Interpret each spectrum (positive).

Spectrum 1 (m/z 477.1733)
81.0701:21[C6H9+] 161.0212:14 291.0473:96[C12H12NaO7+] 309.0579:34[C12H14NaO8+] 321.1310:148[C15H22NaO6+] 345.2180:18 459.1631:408[C22H28NaO9+ loss of H2O] 477.1737:999[C22H30NaO10+ precursor]
Interpretation: Likely formula C22H30O10 ([M+Na]+, ion C22H30NaO10+). tR 3.3 min.

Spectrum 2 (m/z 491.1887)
81.0700:8 130.0652:6 161.0210:10 279.1202:6 291.0472:59[C12H12NaO7+] 321.1307:85[C15H22NaO6+] 323.0737:144[C13H16NaO8+] 335.1828:6 375.1054:6 459.1629:275[C22H28NaO9+ loss of CH4O] 491.1892:999[C23H32NaO10+ precursor]
Interpretation: Likely formula C23H32O10 ([M+Na]+, ion C23H32NaO10+). tR 3.6 min.

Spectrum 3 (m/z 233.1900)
57.0340:26[C3H5O+] 67.0546:45[C5H7+] 69.0702:19[C5H9+] 79.0544:62[C6H7+] 81.0700:71[C6H9+] 83.0857:26[C6H11+] 91.0542:36[C7H7+] 93.0699:106[C7H9+] 95.0855:77[C7H11+] 99.0804:16[C6H11O+] 105.0699:43[C8H9+] 107.0855:115[C8H11+] 109.0648:20[C7H9O+] 109.1012:45[C8H13+] 117.0699:18[C9H9+] 119.0856:65[C9H11+] 121.1012:149[C9H13+] 123.0804:20[C8H11O+] 123.1168:16[C9H15+] 131.0856:59[C10H11+] 133.1012:88[C10H13+] 135.1168:117[C10H15+ loss of C6H10O] 137.0961:25[C9H13O+ loss of C7H12] 145.1012:95[C11H13+ loss of C5H12O] 147.1169:59[C11H15+ loss of C5H10O] 149.1326:45[C11H17+ loss of C5H8O] 151.1118:20[C10H15O+ loss of C6H10] 159.1169:99[C12H15+ loss of C4H10O] 161.1326:154[C12H17+ loss of C4H8O] 163.1118:28[C11H15O+ loss of C5H10] 173.1326:57[C13H17+ loss of C3H8O] 175.1482:25[C13H19+ loss of C3H6O] 187.1482:37[C14H19+ loss of C2H6O] 189.1638:21[C14H21+ loss of C2H4O] 215.1797:343[C16H23+ loss of H2O] 233.1900:999[C16H25O+ precursor]
Interpretation: The ion is C16H25O+. tR 3.7 min.

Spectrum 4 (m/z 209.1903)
55.0548:8[C4H7+] 57.0704:61[C4H9+] 59.0496:18[C3H7O+] 69.0702:16[C5H9+] 71.0858:11[C5H11+] 81.0701:11[C6H9+] 83.0493:16[C5H7O+] 83.0857:60[C6H11+] 84.9598:17 85.0649:13[C5H9O+] 85.1013:106[C6H13+] 93.0700:18[C7H9+] 95.0856:89[C7H11+] 97.0649:15[C6H9O+] 97.1013:12[C7H13+] 107.0856:56[C8H11+] 109.1013:57[C8H13+] 111.0805:34[C7H11O+ loss of C7H14] 113.0961:7[C7H13O+ loss of C7H12] 121.1012:38[C9H13+ loss of C5H12O] 123.1169:11[C9H15+ loss of C5H10O] 125.0962:88[C8H13O+ loss of C6H12] 135.1169:108[C10H15+ loss of C4H10O] 139.1118:16[C9H15O+ loss of C5H10] 143.9969:8 149.1326:15[C11H17+ loss of C3H8O] 151.1483:14[C11H19+ loss of C3H6O] 153.1275:102[C10H17O+ loss of C4H8] 167.1432:75[C11H19O+ loss of C3H6] 191.1795:31[C14H23+ loss of H2O] 209.1902:999[C14H25O+ precursor]
Interpretation: The ion is C14H25O+. tR 4.7 min.

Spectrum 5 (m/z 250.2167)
83.0857:29 93.0699:27 95.0856:15 107.0856:62[C8H11+] 110.0965:19 121.1013:37[C9H13+] 122.0966:15 124.0758:23 124.1123:20 135.1169:183[C10H15+] 138.0914:226[C8H12NO+] 149.1326:31[C11H17+] 152.1435:51[C10H18N+ loss of C6H10O] 153.1276:17 163.0280:18 166.1591:18 191.1795:239[C14H23+ loss of C2H5NO] 194.1541:29 208.2062:753[C14H26N+ loss of C2H2O] 209.1902:120[C14H25O+ loss of C2H3N] 250.2166:999[C16H28NO+ precursor]
Interpretation: The ion is C16H28NO+. tR 4.7 min.

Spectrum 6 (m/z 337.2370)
67.0546:21 71.0858:143[C5H11+] 81.0700:65[C6H9+] 85.0285:24 95.0856:22 99.0805:112[C6H11O+] 109.0648:39 123.1168:41[C9H15+] 151.1118:21 169.1224:999[C10H17O2+] 181.1223:27 193.1588:23 221.1538:36 319.2267:99[C20H31O3+ loss of H2O] 337.2371:188[C20H33O4+ precursor]
Interpretation: The ion is C20H33O4+. tR 5.5 min.

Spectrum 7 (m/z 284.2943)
57.0703:16[C4H9+] 71.0858:6 116.1070:14[C6H14NO+] 130.1228:6 210.2216:7[C14H28N+ loss of C4H10O] 228.2323:164[C14H30NO+ loss of C4H8] 284.2945:999[C18H38NO+ precursor]
Interpretation: Likely formula C18H37NO ([M+H]+, ion C18H38NO+). Class: Fatty Acyls. tR 5.8 min.

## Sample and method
Organism: Methylobacter tundripaludum
Mass spectrometer: Q-Exactive
Study design: Non-targeted MS/MS screening of natural products from the methanotroph Methylobacter tundripaludum. Wild type, a knockout mutant and 15N-labelled cultures were analysed, along with chromatographic fractions for structure elucidation.
Preparation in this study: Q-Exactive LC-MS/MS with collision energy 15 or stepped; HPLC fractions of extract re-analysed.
Method: stepped collision energy
Study: Methylobacter Natural Product Discovery
